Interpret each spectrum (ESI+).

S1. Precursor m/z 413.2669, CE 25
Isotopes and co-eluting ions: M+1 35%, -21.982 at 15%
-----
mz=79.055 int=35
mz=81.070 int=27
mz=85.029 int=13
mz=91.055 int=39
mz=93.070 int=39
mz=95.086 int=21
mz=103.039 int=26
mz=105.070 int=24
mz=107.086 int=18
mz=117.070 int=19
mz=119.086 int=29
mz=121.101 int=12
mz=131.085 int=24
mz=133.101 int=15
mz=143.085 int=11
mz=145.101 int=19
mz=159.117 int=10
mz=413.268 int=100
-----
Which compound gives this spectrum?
Ion formula C26H37O4+; adduct and structure open. Observed at 1.6 min.
Fragment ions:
413.268 C26H37O4+ precursor
159.117 C12H15+
145.101 C11H13+
143.085 C11H11+
133.101 C10H13+
131.085 C10H11+
121.101 C9H13+
119.086 C9H11+
117.070 C9H9+
107.086 C8H11+
105.070 C8H9+
103.039 C4H7O3+
95.086 C7H11+
93.070 C7H9+
91.055 C7H7+
85.029 C4H5O2+
81.070 C6H9+
79.055 C6H7+

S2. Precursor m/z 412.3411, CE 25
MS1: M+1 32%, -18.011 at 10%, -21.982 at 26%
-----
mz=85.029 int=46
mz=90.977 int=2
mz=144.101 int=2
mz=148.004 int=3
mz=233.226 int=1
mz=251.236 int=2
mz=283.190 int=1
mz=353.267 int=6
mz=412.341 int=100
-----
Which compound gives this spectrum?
CAR 17:1, C24H45NO4, [M+H]+; acylcarnitine by its class-specific fragments. Double-bond position and branching are not determined. Observed at 1.6 min.
Fragment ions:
412.341 C24H46NO4+ precursor
144.101 C7H14NO2+
85.029 C4H5O2+

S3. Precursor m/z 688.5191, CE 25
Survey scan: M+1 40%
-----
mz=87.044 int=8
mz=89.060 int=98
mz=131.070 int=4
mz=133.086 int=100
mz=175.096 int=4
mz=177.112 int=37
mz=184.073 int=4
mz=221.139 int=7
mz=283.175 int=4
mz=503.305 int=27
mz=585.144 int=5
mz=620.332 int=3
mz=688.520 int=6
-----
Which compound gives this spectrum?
C34H74NO12+; most likely C34H70O12 as [M+NH4]+. No structure assigned. Likely class: Organooxygen compounds. Observed at 1.6 min.
Fragment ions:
688.520 C34H74NO12+ precursor
503.305 C22H47O12+
221.139 C10H21O5+
177.112 C8H17O4+
133.086 C6H13O3+
89.060 C4H9O2+
87.044 C4H7O2+
Structure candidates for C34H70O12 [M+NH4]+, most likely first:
CCCCCCCCCCCCOCCOCCOCCOCCOCCOCCOCCOCCOCCOCCOCCO (36%)
CCCCCCCCCCC(C)OCCOCCOCCOCCOCCOCCOCCOCCOCCOCCOCCO (in silico) (4%)
other (60%)

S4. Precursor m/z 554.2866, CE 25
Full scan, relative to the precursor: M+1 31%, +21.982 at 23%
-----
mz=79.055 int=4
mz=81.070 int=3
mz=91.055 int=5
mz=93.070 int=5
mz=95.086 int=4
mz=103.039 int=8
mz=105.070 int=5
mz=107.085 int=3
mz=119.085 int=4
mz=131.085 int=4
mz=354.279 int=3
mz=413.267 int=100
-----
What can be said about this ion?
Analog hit: LPE 22:6 | [M+H]+ | delta +27.9949 | +CO. So [M+H]+ of C28H44NO8P. The link is tentative. Observed at 1.6 min.
Fragment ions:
354.279 C24H36NO+
131.085 C10H11+
119.085 C9H11+
107.085 C8H11+
105.070 C8H9+
95.086 C7H11+
93.070 C7H9+
91.055 C7H7+

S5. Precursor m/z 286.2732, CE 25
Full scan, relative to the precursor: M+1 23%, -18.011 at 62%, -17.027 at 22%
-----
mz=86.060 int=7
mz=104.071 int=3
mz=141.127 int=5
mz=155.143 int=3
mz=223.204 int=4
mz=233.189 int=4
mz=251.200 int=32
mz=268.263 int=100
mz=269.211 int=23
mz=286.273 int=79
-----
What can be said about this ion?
C17H36NO2+; most likely C17H35NO2 as [M+H]+. No structure assigned. Observed at 1.6 min.
Fragment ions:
286.273 C17H36NO2+ precursor
268.263 C17H34NO+
141.127 C9H17O+
86.060 C4H8NO+

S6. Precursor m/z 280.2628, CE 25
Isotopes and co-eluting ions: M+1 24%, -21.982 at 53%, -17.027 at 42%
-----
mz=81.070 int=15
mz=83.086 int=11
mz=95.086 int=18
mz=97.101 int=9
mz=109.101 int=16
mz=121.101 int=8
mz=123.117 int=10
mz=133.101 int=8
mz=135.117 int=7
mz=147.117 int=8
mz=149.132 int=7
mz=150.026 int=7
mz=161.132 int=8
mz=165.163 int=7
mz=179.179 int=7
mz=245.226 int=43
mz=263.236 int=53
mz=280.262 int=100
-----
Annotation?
Ion formula C18H34NO+; adduct and structure open. Observed at 1.6 min.
Fragment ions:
280.262 C18H34NO+ precursor
263.236 C18H31O+
245.226 C18H29+
179.179 C13H23+
165.163 C12H21+
149.132 C11H17+
147.117 C11H15+
135.117 C10H15+
133.101 C10H13+
123.117 C9H15+
121.101 C9H13+
109.101 C8H13+
97.101 C7H13+
95.086 C7H11+
83.086 C6H11+
81.070 C6H9+

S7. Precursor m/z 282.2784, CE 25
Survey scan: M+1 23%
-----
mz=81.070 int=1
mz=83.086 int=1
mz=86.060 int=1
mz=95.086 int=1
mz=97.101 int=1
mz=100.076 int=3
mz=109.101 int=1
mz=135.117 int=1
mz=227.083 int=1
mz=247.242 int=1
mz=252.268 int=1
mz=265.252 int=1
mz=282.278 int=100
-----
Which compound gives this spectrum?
Ion formula C18H36NO+; adduct and structure open. Observed at 1.6 min.
Fragment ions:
282.278 C18H36NO+ precursor
265.252 C18H33O+
252.268 C17H34N+
247.242 C18H31+
135.117 C10H15+
109.101 C8H13+
100.076 C5H10NO+
97.101 C7H13+
95.086 C7H11+
86.060 C4H8NO+
83.086 C6H11+
81.070 C6H9+

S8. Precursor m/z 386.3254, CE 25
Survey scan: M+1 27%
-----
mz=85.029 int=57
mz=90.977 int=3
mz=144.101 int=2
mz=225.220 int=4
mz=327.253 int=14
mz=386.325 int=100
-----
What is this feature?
CAR 15:0, C22H43NO4, [M+H]+; acylcarnitine by its class-specific fragments. Branching and the place of the chain on the backbone are not determined. Observed at 1.7 min.
Fragment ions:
386.325 C22H44NO4+ precursor
327.253 C19H35O4+
85.029 C4H5O2+

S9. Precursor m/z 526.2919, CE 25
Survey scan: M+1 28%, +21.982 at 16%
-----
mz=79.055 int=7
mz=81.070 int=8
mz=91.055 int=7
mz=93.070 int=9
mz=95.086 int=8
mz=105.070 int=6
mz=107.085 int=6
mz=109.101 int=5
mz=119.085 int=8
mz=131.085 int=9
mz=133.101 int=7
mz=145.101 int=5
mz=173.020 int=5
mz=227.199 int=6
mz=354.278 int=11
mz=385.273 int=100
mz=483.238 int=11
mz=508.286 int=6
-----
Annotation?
LPE 22:6, C27H44NO7P, [M+H]+; lysophosphatidylethanolamine by its class-specific fragments. Double-bond position and branching are not determined. Observed at 1.6 min.
Fragment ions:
483.238 C24H38NO7P+•
385.273 C25H37O3+
354.278 C24H36NO+
173.020 C3H10O6P+
145.101 C11H13+
133.101 C10H13+
131.085 C10H11+
119.085 C9H11+
109.101 C8H13+
107.085 C8H11+
105.070 C8H9+
95.086 C7H11+
93.070 C7H9+
91.055 C7H7+
81.070 C6H9+
79.055 C6H7+

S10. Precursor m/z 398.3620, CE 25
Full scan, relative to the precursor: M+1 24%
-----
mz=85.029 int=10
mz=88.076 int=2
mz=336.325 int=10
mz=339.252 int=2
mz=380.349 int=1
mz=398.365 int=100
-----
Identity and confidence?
Ion formula probably C24H48NO3+. Observed at 1.6 min.
Fragment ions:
398.365 C24H48NO3+ precursor
336.325 C22H42NO+
88.076 C4H10NO+
85.029 C4H5O2+

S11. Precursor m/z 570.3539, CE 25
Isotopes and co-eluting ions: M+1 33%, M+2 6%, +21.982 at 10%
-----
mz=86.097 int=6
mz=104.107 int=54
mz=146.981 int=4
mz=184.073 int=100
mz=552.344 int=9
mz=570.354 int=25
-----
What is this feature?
Lipid LPC 22:5 (C30H52NO7P, [M+H]+); chains and positions are not fixed. Observed at 1.7 min.
Fragment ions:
570.354 C30H53NO7P+ precursor
552.344 C30H51NO6P+
184.073 C5H15NO4P+
104.107 C5H14NO+
86.097 C5H12N+

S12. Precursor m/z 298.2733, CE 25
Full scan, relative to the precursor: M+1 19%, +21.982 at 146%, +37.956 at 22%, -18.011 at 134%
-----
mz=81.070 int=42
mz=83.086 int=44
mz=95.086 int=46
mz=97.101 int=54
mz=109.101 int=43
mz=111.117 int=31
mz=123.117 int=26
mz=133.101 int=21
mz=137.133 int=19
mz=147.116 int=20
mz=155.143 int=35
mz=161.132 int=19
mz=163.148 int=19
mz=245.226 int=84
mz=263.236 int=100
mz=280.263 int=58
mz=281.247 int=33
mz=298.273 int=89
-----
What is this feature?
Ion formula C18H36NO2+; adduct and structure open. Likely class: Fatty Acyls. Observed at 1.6 min.
Fragment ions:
298.273 C18H36NO2+ precursor
281.247 C18H33O2+
280.263 C18H34NO+
263.236 C18H31O+
245.226 C18H29+
163.148 C12H19+
161.132 C12H17+
155.143 C10H19O+
147.116 C11H15+
137.133 C10H17+
133.101 C10H13+
123.117 C9H15+
111.117 C8H15+
109.101 C8H13+
97.101 C7H13+
95.086 C7H11+
83.086 C6H11+
81.070 C6H9+

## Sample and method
Organism or sample type: Homo sapiens
Mass spectrometer: ABI Sciex 6600 TripleTOF
Strain: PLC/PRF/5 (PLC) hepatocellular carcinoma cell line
Material: Cultured cells
Genotype: circLARP2 knockout
Sample: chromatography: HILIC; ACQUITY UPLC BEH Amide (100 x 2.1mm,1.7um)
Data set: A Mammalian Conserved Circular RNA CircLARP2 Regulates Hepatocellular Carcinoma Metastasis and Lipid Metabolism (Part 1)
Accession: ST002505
